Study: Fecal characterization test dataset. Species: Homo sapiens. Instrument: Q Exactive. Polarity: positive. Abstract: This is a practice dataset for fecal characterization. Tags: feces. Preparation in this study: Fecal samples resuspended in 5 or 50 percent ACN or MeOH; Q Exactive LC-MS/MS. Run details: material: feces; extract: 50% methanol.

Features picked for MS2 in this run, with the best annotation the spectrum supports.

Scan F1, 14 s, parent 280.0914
strong (>30%): 104.1069 [C5H14NO+ choline] 221.0185 [C5H11NaO6P+ (loss of C3H9N)] 280.0915 [precursor]
medium (5-30%): 86.0965 [C5H12N+ (loss of C3H8NaO6P)]
weak (<5%): 105.1101 222.0219
Best structure, with high confidence: Glycero-3-phosphocholine, C[N+](C)(C)CCOP(=O)([O-])OCC(O)CO (C8H20NO6P, [M+Na]+). Class: Glycerophospholipids.
Candidates for C8H20NO6P [M+Na]+, with the chance of each: Glycero-3-phosphocholine, C[N+](C)(C)CCOP(=O)([O-])OCC(O)CO: 98%; none of these: 2%

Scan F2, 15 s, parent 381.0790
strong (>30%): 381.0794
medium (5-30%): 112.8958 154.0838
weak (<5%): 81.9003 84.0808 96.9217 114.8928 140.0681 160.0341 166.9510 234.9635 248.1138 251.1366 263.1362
Unknown.

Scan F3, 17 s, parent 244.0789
strong (>30%): 244.0790 [precursor]
medium (5-30%): 60.0812 [C3H10N+ (loss of C5H5NaO6)] 70.0654 [C4H8N+ (loss of C4H7NaO6)] 84.0808 [C5H10N+ (loss of C3H5NaO6)] 184.0967 190.9886 220.9813 226.0688 [C8H13NNaO5+ (loss of H2O)]
weak (<5%): 72.0810 [C4H10N+ (loss of C4H5NaO6)] 114.0911 [C6H12NO+ (loss of C2H3NaO5)] 138.0910 156.1017 197.1648 219.9852
C8H15NNaO6+; most likely C8H15NO6 as [M+Na]+. No structure assigned.
Candidates for C8H15NO6 [M+Na]+, with the chance of each: N-Acetyl-D-Mannosamine, CC(=O)NC(C=O)C(O)C(O)C(O)CO: 30%; N-acetylglucosamine, CC(=O)NC1C(O)OC(CO)C(O)C1O: 8%; CN(C=O)C1C(O)OC(CO)C(O)C1O: 3%; N#CCC(O)C(O)C(O)C(O)C(O)CO (in silico): 3%; none of these: 56%

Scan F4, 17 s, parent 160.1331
strong (>30%): 60.0812 [C3H10N+ (loss of C5H8O2)] 101.0596 [C5H9O2+ (loss of C3H9N)] 160.1331 [precursor]
medium (5-30%): 55.0547 [C4H7+ (loss of C4H11NO2)] 133.0344
weak (<5%): 58.0655 [C3H8N+ (loss of C5H10O2)] 59.0495 [C3H7O+ (loss of C5H11NO)] 59.0733 70.0653 83.0492 [C5H7O+ (loss of C3H11NO)] 102.0628 103.0239 116.0470 151.0451
The ion is C8H18NO2+.

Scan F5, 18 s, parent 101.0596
strong (>30%): 55.0547 [C4H7+ (loss of CH2O2)] 56.0499 59.0495 [C3H7O+ (loss of C2H2O)] 101.0596 [precursor]
medium (5-30%): 72.0810 83.0492 [C5H7O+ (loss of H2O)]
weak (<5%): 57.0339 57.0532 58.9982 77.0085 82.0138 82.0652 84.0444
C5H9O2+; most likely C5H8O2 as [M+H]+. No structure assigned.
Candidates for C5H8O2 [M+H]+, with the chance of each: 5-valerolactone, O=C1CCCCO1: 25%; 4-pentenoic acid, C=CCCC(=O)O: 5%; Gamma-Valerolactone, CC1CCC(=O)O1: 5%; Glutaraldehyde, O=CCCCC=O: 3%; none of these: 62%

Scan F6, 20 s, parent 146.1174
strong (>30%): 87.0440 [C4H7O2+ (loss of C3H9N)] 100.1120 [C6H14N+ (loss of CH2O2)] 146.1174 [precursor]
medium (5-30%): 60.0811 [C3H10N+ (loss of C4H6O2)] 72.0810 [C4H10N+ (loss of C3H6O2)] 84.0808 [C5H10N+ (loss of C2H6O2)] 86.0601 [C4H8NO+ (loss of C3H8O)] 86.0964 [C5H12N+ (loss of C2H4O2)] 119.0490 128.1068 [C7H14NO+ (loss of H2O)] 130.0861 [C6H12NO2+ (loss of CH4)]
weak (<5%): 91.0542 101.1152 128.0191
The ion is C7H16NO2+. Class: Carboxylic acids and derivatives.

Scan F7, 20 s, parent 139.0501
strong (>30%): 121.0395 [C6H5N2O+ (loss of H2O)] 139.0499 [precursor]
medium (5-30%): 74.0966 93.0446 [C5H5N2+ (loss of CH2O2)] 95.0603 [C5H7N2+ (loss of CO2)] 96.0443 133.0343
weak (<5%): 56.9652 69.0337 81.0448 [C4H5N2+ (loss of C2H2O2)] 97.0395 [C4H5N2O+ (loss of C2H2O)] 110.0600 122.0429 122.0711
[M+H]+ of C6H6N2O2. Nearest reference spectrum Urocanic acid, O=C(O)C=Cc1cnc[nH]1; the fit is partial, so an isomer is as likely.

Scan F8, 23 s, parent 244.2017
strong (>30%): 70.0654 [C4H8N+ (loss of C8H18N2O2)] 84.0808 [C5H10N+ (loss of C7H16N2O2)] 100.0756 [C5H10NO+ (loss of C7H16N2O)] 114.0913 [C6H12NO+ (loss of C6H14N2O)] 244.2016 [precursor]
medium (5-30%): 72.0810 [C4H10N+ (loss of C8H16N2O2)] 86.0601 [C4H8NO+ (loss of C8H18N2O)] 86.0965 [C5H12N+ (loss of C7H14N2O2)] 116.0706 [C5H10NO2+ (loss of C7H16N2)] 128.1068 [C7H14NO+ (loss of C5H12N2O)] 129.1021 [C6H13N2O+ (loss of C6H13NO)] 130.0862 [C6H12NO2+ (loss of C6H14N2)] 147.1127 [C6H15N2O2+ (loss of C6H11N)] 177.0242
The ion is C12H26N3O2+.

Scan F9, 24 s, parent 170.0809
strong (>30%): 152.0705 [C8H10NO2+ (loss of H2O)] 170.0808 [precursor]
medium (5-30%): 70.0654 [C4H8N+ (loss of C4H4O3)] 72.0810 [C4H10N+ (loss of C4H2O3)] 84.0445 [C4H6NO+ (loss of C4H6O2)] 100.0756 [C5H10NO+ (loss of C3H2O2)] 109.0760 124.0759 [C7H10NO+ (loss of CH2O2)] 124.0870 125.0709 128.9857 134.0599 [C8H8NO+ (loss of 2 H2O)] 146.9963 151.0865
C8H12NO3+; most likely C8H11NO3 as [M+H]+. No structure assigned.
Candidates for C8H11NO3 [M+H]+, with the chance of each: pyridoxine, Cc1ncc(CO)c(CO)c1O: 11%; 1-[3,4-bis(hydroxymethyl)-1H-pyrrol-2-yl]ethanone, CC(=O)c1[nH]cc(CO)c1CO: 3%; none of these: 86%

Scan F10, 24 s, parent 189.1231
strong (>30%): 72.0810 [C4H10N+ (loss of C4H7NO3)] 84.0808 [C5H10N+ (loss of C3H7NO3)] 86.0964 [C5H12N+ (loss of C3H5NO3)] 100.0756 [C5H10NO+ (loss of C3H7NO2)] 130.0861 [C6H12NO2+ (loss of C2H5NO)] 171.1490
medium (5-30%): 60.0812 [C3H10N+ (loss of C5H7NO3)] 101.0596 [C5H9O2+ (loss of C3H8N2O)] 107.0007 114.0912 [C6H12NO+ (loss of C2H5NO2)] 126.0912 [C7H12NO+ (loss of CH5NO2)] 129.1021 [C6H13N2O+ (loss of C2H4O2)] 144.1015 [C7H14NO2+ (loss of CH3NO)] 144.1381
C8H17N2O3+; most likely C8H16N2O3 as [M+H]+. No structure assigned.
Candidates for C8H16N2O3 [M+H]+, with the chance of each: N-alpha-acetyllysine, CC(=O)NC(CCCCN)C(=O)O: 6%; 2-(5-aminopentanoylamino)propanoic acid, CC(NC(=O)CCCCN)C(=O)O: 6%; Ala-Val, CC(N)C(=O)NC(C(=O)O)C(C)C: 5%; 2-(3-aminopropanoylamino)-3-methylbutanoic acid, CC(C)C(NC(=O)CCN)C(=O)O: 3%; none of these: 80%

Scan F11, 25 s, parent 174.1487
strong (>30%): 174.1486 [precursor]
medium (5-30%): 56.9652 58.0655 [C3H8N+ (loss of C6H12O2)] 59.0733 60.0560 60.0811 [C3H10N+ (loss of C6H10O2)] 70.0653 [C4H8N+ (loss of C5H12O2)] 116.0704 [C5H10NO2+ (loss of C4H10)] 128.0704 130.0972
weak (<5%): 69.0701 [C5H9+ (loss of C4H11NO2)] 71.0606 87.0440 [C4H7O2+ (loss of C5H13N)] 158.0923
The ion is C9H20NO2+.

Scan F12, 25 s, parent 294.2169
strong (>30%): 72.0810 [C4H10N+] 206.1174 [C12H16NO2+ (loss of C4H12N2)]
medium (5-30%): 84.0808 88.0393 102.0913 107.0490 120.0806 149.0596 [C9H9O2+ (loss of C7H19N3)] 207.1208 223.1441 [C12H19N2O2+ (loss of C4H9N)] 277.1906 [C16H25N2O2+ (loss of NH3)] 294.2166 [precursor]
weak (<5%): 144.1017 276.1437
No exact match. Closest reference: a known compound, NCCCCNCCCNC(=O)C=Cc1ccccc1 ([M+H]+ 276.2070), shifted by +18.0106 (+H2O). That gives C16H28N3O2+. The formula is firmer than the structure.

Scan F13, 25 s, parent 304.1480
strong (>30%): 70.0654 [C4H8N+] 84.0808 [C5H10N+] 110.0712 [C5H8N3+ (loss of C7H14O6)] 114.0548 [C5H8NO2+ (loss of C7H14N2O4)] 116.0704 [C5H10NO2+ (loss of C7H12N2O4)] 175.1191 185.0919 [C8H13N2O3+ (loss of C4H9NO3)] 286.1392 [C12H20N3O5+ (loss of H2O)]
medium (5-30%): 72.0810 [C4H10N+] 86.0965 [C5H12N+] 96.0443 [C5H6NO+] 98.0601 [C5H8NO+] 99.0440 [C5H7O2+] 126.0549 [C6H8NO2+ (loss of C6H14N2O4)]
C12H22N3O6+; most likely C12H21N3O6 as [M+H]+. No structure assigned.

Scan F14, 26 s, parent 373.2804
strong (>30%): 84.0808 [C5H10N+] 86.0965 [C5H12N+] 129.1022 [C6H13N2O+] 130.0862 [C6H12NO2+] 147.1127 [C6H15N2O2+] 199.1803 [C11H23N2O+ (loss of C7H14N2O3)]
medium (5-30%): 70.0654 [C4H8N+] 72.0810 [C4H10N+] 84.0444 [C4H6NO+] 124.0391 147.0762 198.0759 260.1962 [C12H26N3O3+ (loss of C6H11NO)] 373.2812 [precursor]
Formula C18H36N4O4, ion [M+H]+. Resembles isoleucylisoleucyllysine (C(=O)(NC(CCCCN)C(=O)O)C(NC(=O)C(N)C(C)CC)C(C)CC) but not peak for peak; possibly an isomer.

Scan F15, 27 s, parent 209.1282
strong (>30%): 209.1282 [precursor]
medium (5-30%): 70.0654 [C4H8N+ (loss of C7H9NO2)] 84.0444 [C4H6NO+ (loss of C7H11NO)] 84.0808 [C5H10N+ (loss of C6H7NO2)] 87.0440 [C4H7O2+ (loss of C7H10N2)] 121.0283 [C7H5O2+ (loss of C4H12N2)] 128.0191 150.0546 [C8H8NO2+ (loss of C3H9N)] 162.0544 164.0702 [C9H10NO2+ (loss of C2H7N)] 164.0820 181.0966 [C9H13N2O2+ (loss of C2H4)] 182.0809
weak (<5%): 109.0759 [C6H9N2+ (loss of C5H8O2)]
The ion is C11H17N2O2+.

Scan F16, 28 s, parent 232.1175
strong (>30%): 70.0654 [C4H8N+ (loss of C6H10O5)] 72.0810 [C4H10N+ (loss of C6H8O5)] 84.0808 [C5H10N+ (loss of C5H8O5)] 86.0964 [C5H12N+ (loss of C5H6O5)] 100.0757 [C5H10NO+ (loss of C5H8O4)] 114.0661 116.0705 [C5H10NO2+ (loss of C5H8O3)] 126.0912 [C7H12NO+ (loss of C3H6O4)] 128.1069 [C7H14NO+ (loss of C3H4O4)] 162.0550 [C9H8NO2+ (loss of CH10O3)] 232.1191 [precursor]
medium (5-30%): 101.0789 134.0810 [C5H12NO3+ (loss of C5H6O2)] 199.0387
C10H18NO5+; most likely C10H17NO5 as [M+H]+. No structure assigned.
Candidates for C10H17NO5 [M+H]+, with the chance of each: aminoadipic-acid-C4:0, CCCC(=O)NC(CCCC(=O)O)C(=O)O: 25%; none of these: 75%

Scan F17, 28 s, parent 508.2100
strong (>30%): 96.0443 [C5H6NO+] 126.0548 [C6H8NO2+]
medium (5-30%): 70.0653 [C4H8N+] 84.0446 [C4H6NO+] 84.0808 [C5H10N+] 116.0707 [C5H10NO2+] 120.0807 [C8H10N+] 138.0549 [C7H8NO2+] 144.0654 [C6H10NO3+] 162.0760 [C6H12NO4+] 168.0655 [C8H10NO3+] 204.0856 [C8H14NO5+] 305.1341 [C12H21N2O7+]
weak (<5%): 110.0710 [C5H8N3+]
C20H34N3O12+; most likely C20H33N3O12 as [M+H]+. No structure assigned.
Candidates, with the chance of each: (NAG)(MUR)-A, CC(=O)NC1C(OC2C(CO)OC(O)C(N)C2OC(C)C(=O)NC(C)C(=O)O)OC(CO)C(O)C1O as [M+H-H2O]+: 9%; CC(=O)NC1C(O)OC(CO)C(O)C1OC(C)C(=O)NC(C)C(=O)NC(CCCC(=O)O)C(=O)O as [M+H]+ (in silico): 5%; CC(=O)NC1C(OC2C3COC(O3)C(N)C2OC(C)C(=O)NC(C)C(=O)O)OC(CO)C(O)C1O as [M+H]+ (in silico): 4%; (G)(NAM)-A, CC(=O)NC1C(O)OC(CO)C(OC2OC(CO)C(O)C(O)C2N)C1OC(C)C(=O)NC(C)C(=O)O as [M+H-H2O]+: 3%; none of these: 79%

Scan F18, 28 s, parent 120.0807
strong (>30%): 103.0541 [C8H7+ (loss of NH3)] 120.0806 [precursor]
medium (5-30%): 93.0698 [C7H9+ (loss of HCN)]
weak (<5%): 91.0541 [C7H7+ (loss of CH3N)] 104.0573 118.0650
The ion is C8H10N+. May be an in-source fragment.

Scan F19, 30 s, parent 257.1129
strong (>30%): 70.0654 [C4H8N+ (loss of C7H9NO5)] 84.0808 [C5H10N+ (loss of C6H7NO5)] 100.0756 [C5H10NO+ (loss of C6H7NO4)] 104.1069 [C5H14NO+ (loss of C6H3NO4)] 112.0756 [C6H10NO+ (loss of C5H7NO4)] 114.0913 [C6H12NO+ (loss of C5H5NO4)] 149.0709 [C8H9N2O+ (loss of C3H8O4)] 155.0815 [C7H11N2O2+ (loss of C4H6O3)] 203.0814 [C11H11N2O2+ (loss of 3 H2O)] 239.1026 [C11H15N2O4+ (loss of H2O)] 257.1136 [precursor]
medium (5-30%): 86.0965 [C5H12N+ (loss of C6H5NO5)] 197.1284 221.0922 [C11H13N2O3+ (loss of 2 H2O)]
C11H17N2O5+; most likely C11H16N2O5 as [M+H]+. No structure assigned.

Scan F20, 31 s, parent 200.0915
strong (>30%): 72.0810 [C4H10N+ (loss of C5H4O4)] 86.0964 [C5H12N+ (loss of C4H2O4)] 122.0599 [C7H8NO+ (loss of C2H6O3)] 136.0755 [C8H10NO+ (loss of CH2O2 + H2O)] 140.0705 [C7H10NO2+ (loss of C2H4O2)] 154.0861 [C8H12NO2+ (loss of CH2O2)] 182.0810 [C9H12NO3+ (loss of H2O)] 200.0913 [precursor]
medium (5-30%): 70.0654 [C4H8N+ (loss of C5H6O4)] 84.0808 [C5H10N+ (loss of C4H4O4)] 87.0553 140.1067 164.0703 [C9H10NO2+ (loss of 2 H2O)] 173.1285
C9H14NO4+; most likely C9H13NO4 as [M+H]+. No structure assigned.

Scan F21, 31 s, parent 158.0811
strong (>30%): 70.0654 [C4H8N+ (loss of C3H4O3)] 86.0965 [C5H12N+ (loss of C2O3)] 112.0756 [C6H10NO+ (loss of CH2O2)] 158.0812 [precursor]
medium (5-30%): 84.0445 [C4H6NO+ (loss of C3H6O2)] 84.0808 [C5H10N+ (loss of C2H2O3)] 98.0600 [C5H8NO+ (loss of C2H4O2)] 116.0705 [C5H10NO2+ (loss of C2H2O)] 142.1226
weak (<5%): 69.0702 98.0963 113.0790 130.0862 [C6H12NO2+ (loss of CO)] 140.0704 [C7H10NO2+ (loss of H2O)]
The ion is C7H12NO3+.
Candidates, with the chance of each: 2-(ethylamino)pentanedioic acid, CCNC(CCC(=O)O)C(=O)O as [M+H-H2O]+: 10%; 1-ethyl-5-oxopyrrolidine-2-carboxylic acid, CCN1C(=O)CCC1C(=O)O as [M+H]+: 6%; none of these: 84%

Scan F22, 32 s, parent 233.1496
strong (>30%): 74.0602 [C3H8NO+ (loss of C7H13NO3)] 132.1018 [C6H14NO2+ (loss of C4H7NO2)]
medium (5-30%): 56.0499 [C3H6N+ (loss of C7H15NO4)] 86.0965 [C5H12N+ (loss of C5H9NO4)] 101.0709 [C4H9N2O+ (loss of C6H12O3)] 187.1439 [C9H19N2O2+ (loss of CH2O2)] 233.1492 [precursor]
weak (<5%): 58.0656 84.0444 142.1226 169.1334 215.1389 [C10H19N2O3+ (loss of H2O)]
The ion is C10H21N2O4+.

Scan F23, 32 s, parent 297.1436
strong (>30%): 192.1017 [C11H14NO2+ (loss of C3H7NO3)] 297.1438 [precursor]
medium (5-30%): 84.0809 [C5H10N+] 126.0548 [C6H8NO2+ (loss of C8H13NO3)] 194.1174 [C11H16NO2+ (loss of C3H5NO3)] 210.1124 [C11H16NO3+ (loss of C3H5NO2)] 255.1335 [C12H19N2O4+ (loss of C2H2O)]
weak (<5%): 86.0965 [C5H12N+] 164.0701 193.1057 197.0892 211.1438 253.1547 279.1332 [C14H19N2O4+ (loss of H2O)]
C14H21N2O5+; most likely C14H20N2O5 as [M+H]+. No structure assigned. Class: Carboxylic acids and derivatives.
Candidates for C14H20N2O5 [M+H]+, with the chance of each: CC(=O)NC(CCCCn1cc(O)c(=O)cc1C)C(=O)O (in silico): 10%; CC(=O)NC(CCCCn1ccc(=O)c(O)c1C)C(=O)O (in silico): 5%; CC(=O)NC(CCCCNCC(=O)c1ccco1)C(=O)O (in silico): 3%; none of these: 82%

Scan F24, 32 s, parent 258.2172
strong (>30%): 84.0808 [C5H10N+ (loss of C8H18N2O2)] 100.0756 [C5H10NO+ (loss of C8H18N2O)] 104.1069 [C5H14NO+ (loss of C8H14N2O)] 128.1068 [C7H14NO+ (loss of C6H14N2O)] 258.2173 [precursor]
medium (5-30%): 70.0654 [C4H8N+ (loss of C9H20N2O2)] 72.0810 [C4H10N+ (loss of C9H18N2O2)] 84.0445 [C4H6NO+ (loss of C9H22N2O)] 86.0965 [C5H12N+ (loss of C8H16N2O2)] 114.0912 [C6H12NO+ (loss of C7H16N2O)] 142.1227 [C8H16NO+ (loss of C5H12N2O)] 195.1125 213.1231 241.1913 [C13H25N2O2+ (loss of NH3)]
C13H28N3O2+; most likely C13H27N3O2 as [M+H]+. No structure assigned.
Candidates for C13H27N3O2 [M+H]+, with the chance of each: CCCC(=O)NCCCCNCCCNC(C)=O (in silico): 12%; CCCC(=O)NCCCNCCCCNC(C)=O (in silico): 7%; none of these: 81%

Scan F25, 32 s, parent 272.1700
strong (>30%): 70.0654 [C4H8N+] 86.0965 175.1188 [C6H15N4O2+ (loss of C5H7NO)] 272.1696 [precursor]
medium (5-30%): 60.0561 72.0810 [C4H10N+] 84.0808 [C5H10N+ (loss of C6H12N4O3)] 112.0867 [C5H10N3+ (loss of C6H12N2O3)] 116.0705 [C5H10NO2+ (loss of C6H12N4O)] 127.0864 140.0819 [C6H10N3O+ (loss of C5H12N2O2)] 158.0924 [C6H12N3O2+ (loss of C5H10N2O)] 171.0766 215.1396
Level 3: C11H21N5O3 | [M+H]+ | Prolylarginine or isomer | N=C(N)NCCCC(NC(=O)C1CCCN1)C(=O)O

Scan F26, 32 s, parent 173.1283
strong (>30%): 86.0965 [C5H12N+ (loss of C3H5NO2)] 87.0553 [C3H7N2O+ (loss of C5H10O)] 114.0913 [C6H12NO+ (loss of C2H5NO)] 128.1068 [C7H14NO+ (loss of CH3NO)]
medium (5-30%): 60.0448 [C2H6NO+ (loss of C6H11NO)] 60.0811 [C3H10N+ (loss of C5H7NO2)] 70.0654 [C4H8N+ (loss of C4H9NO2)] 72.0810 [C4H10N+ (loss of C4H7NO2)] 100.0756 [C5H10NO+ (loss of C3H7NO)] 128.0705 [C6H10NO2+ (loss of C2H7N)] 131.1179 [C6H15N2O+ (loss of C2H2O)] 146.0600 156.1382 173.1283 [precursor]
The ion is C8H17N2O2+. May be an in-source fragment.

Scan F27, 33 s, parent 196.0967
strong (>30%): 96.0443 [C5H6NO+ (loss of C5H8O2)] 196.0969 [precursor]
medium (5-30%): 84.0444 [C4H6NO+ (loss of C6H8O2)] 86.0965 113.9636 129.0656 137.0596 [C8H9O2+ (loss of C2H5NO)] 150.0916 [C9H12NO+ (loss of CH2O2)] 153.0548 [C8H9O3+ (loss of C2H5N)] 165.0541 [C9H9O3+ (loss of CH5N)] 168.1017 [C9H14NO2+ (loss of CO)] 178.0860 [C10H12NO2+ (loss of H2O)] 179.1173 181.0592
The ion is C10H14NO3+.
Candidates for C10H13NO3 [M+H]+, with the chance of each: Formoxazine, CC(C)C1Cn2ccc(O)c2C(=O)O1: 24%; N-Acetyldopamine, CC(=O)NCCc1ccc(O)c(O)c1: 6%; none of these: 70%

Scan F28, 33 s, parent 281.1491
strong (>30%): 281.1490 [precursor]
medium (5-30%): 60.0812 [C3H10N+] 72.0810 [C4H10N+] 84.0808 [C5H10N+ (loss of C9H11NO4)] 120.0807 [C8H10N+ (loss of C6H11NO4)] 122.0710 123.0789 134.0598 [C8H8NO+ (loss of C6H13NO3)] 176.0705 [C10H10NO2+ (loss of C4H11NO2)] 235.1439 [C13H19N2O2+ (loss of CH2O2)]
weak (<5%): 70.0654 [C4H8N+] 107.0490 [C7H7O+ (loss of C7H14N2O3)] 136.0757 [C8H10NO+ (loss of C6H11NO3)] 182.0810 [C9H12NO3+ (loss of C5H9NO)]
The ion is C14H21N2O4+.

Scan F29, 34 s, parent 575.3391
strong (>30%): 72.0810 [C4H10N+] 84.0808 [C5H10N+] 86.0965 [C5H12N+] 129.1022 [C6H13N2O+] 130.0861 [C6H12NO2+] 147.1125 [C6H15N2O2+] 201.1232 [C9H17N2O3+] 229.1182 [C10H17N2O4+] 234.1447 [C9H20N3O4+] 575.3398 [precursor]
medium (5-30%): 70.0653 [C4H8N+] 216.1346 [C9H18N3O3+] 244.1650 [C11H22N3O3+] 347.2293 [C15H31N4O5+]
C25H47N6O9+; most likely C25H46N6O9 as [M+H]+. No structure assigned.
Candidates for C25H46N6O9 [M+H]+, with the chance of each: CCC(C)C(NC(=O)C(CCC(=O)O)NC(=O)C(N)C(C)C)C(=O)NC(CO)C(=O)NC(CCCCN)C(=O)O (in silico): 13%; none of these: 87%

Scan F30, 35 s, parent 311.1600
strong (>30%): 70.0654 [C4H8N+] 136.0392 [C7H6NO2+ (loss of C8H17NO3)] 213.1233 [C10H17N2O3+ (loss of C5H6O2)] 311.1601 [precursor]
medium (5-30%): 58.0655 [C3H8N+] 84.0809 [C5H10N+] 86.0964 [C5H12N+] 98.0600 [C5H8NO+] 110.0600 [C6H8NO+] 116.0705 [C5H10NO2+ (loss of C10H13NO3)] 120.0808 [C8H10N+ (loss of C7H13NO5)] 126.0547 [C6H8NO2+ (loss of C9H15NO3)] 136.0758 [C8H10NO+ (loss of C7H13NO4)] 214.1266
Tentative composition C15H23N2O5+.

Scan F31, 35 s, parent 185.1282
strong (>30%): 86.0965 [C5H12N+ (loss of C4H5NO2)]
medium (5-30%): 69.0702 [C5H9+ (loss of C4H8N2O2)] 72.0810 [C4H10N+ (loss of C5H7NO2)] 100.0392 [C4H6NO2+ (loss of C5H11N)] 124.0755 [C7H10NO+ (loss of C2H7NO)] 130.0499 138.0548 157.1336 [C8H17N2O+ (loss of CO)]
weak (<5%): 70.0654 101.0234 118.0499 144.0652 166.0494 168.1023 [C9H14NO2+ (loss of NH3)]
The ion is C9H17N2O2+.

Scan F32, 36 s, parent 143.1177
strong (>30%): 86.0964 [C5H12N+ (loss of C2H3NO)]
medium (5-30%): 69.0701 [C5H9+ (loss of C2H6N2O)] 75.0555 [C2H7N2O+ (loss of C5H8)] 84.0808 [C5H10N+ (loss of C2H5NO)] 84.9597 98.0600 [C5H8NO+ (loss of C2H7N)] 103.0542 120.0236
weak (<5%): 87.0998 98.0963 [C6H12N+ (loss of CH3NO)] 102.9701 113.0291 126.0370 126.0911 [C7H12NO+ (loss of NH3)]
C7H15N2O+; most likely C7H14N2O as [M+H]+. No structure assigned.

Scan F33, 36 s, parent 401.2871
strong (>30%): 70.0654 [C4H8N+] 86.0965 [C5H12N+] 175.1190 [C6H15N4O2+] 401.2873 [precursor]
medium (5-30%): 72.0810 [C4H10N+] 84.0808 [C5H10N+] 110.0711 [C5H8N3+] 112.0869 [C5H10N3+] 116.0706 [C5H10NO2+] 156.1128 [C7H14N3O+] 158.0928 [C6H12N3O2+] 199.1801 [C11H23N2O+] 215.1395 [C10H19N2O3+ (loss of C8H18N4O)] 271.1765 [C12H23N4O3+ (loss of C6H14N2O)]
isoleucylleucylarginine, CCC(C)C(N)C(=O)NC(CC(C)C)C(=O)NC(CCCN=C(N)N)C(=O)O or a close isomer (C18H36N6O4, [M+H]+). Class: Polypeptides.
Candidates for C18H36N6O4 [M+H]+, with the chance of each: leucylleucylarginine, CC(C)CC(N)C(=O)NC(CC(C)C)C(=O)NC(CCCN=C(N)N)C(=O)O: 30%; isoleucylleucylarginine, CCC(C)C(N)C(=O)NC(CC(C)C)C(=O)NC(CCCN=C(N)N)C(=O)O: 4%; leucylisoleucylarginine, CCC(C)C(NC(=O)C(N)CC(C)C)C(=O)NC(CCCN=C(N)N)C(=O)O: 3%; none of these: 63%
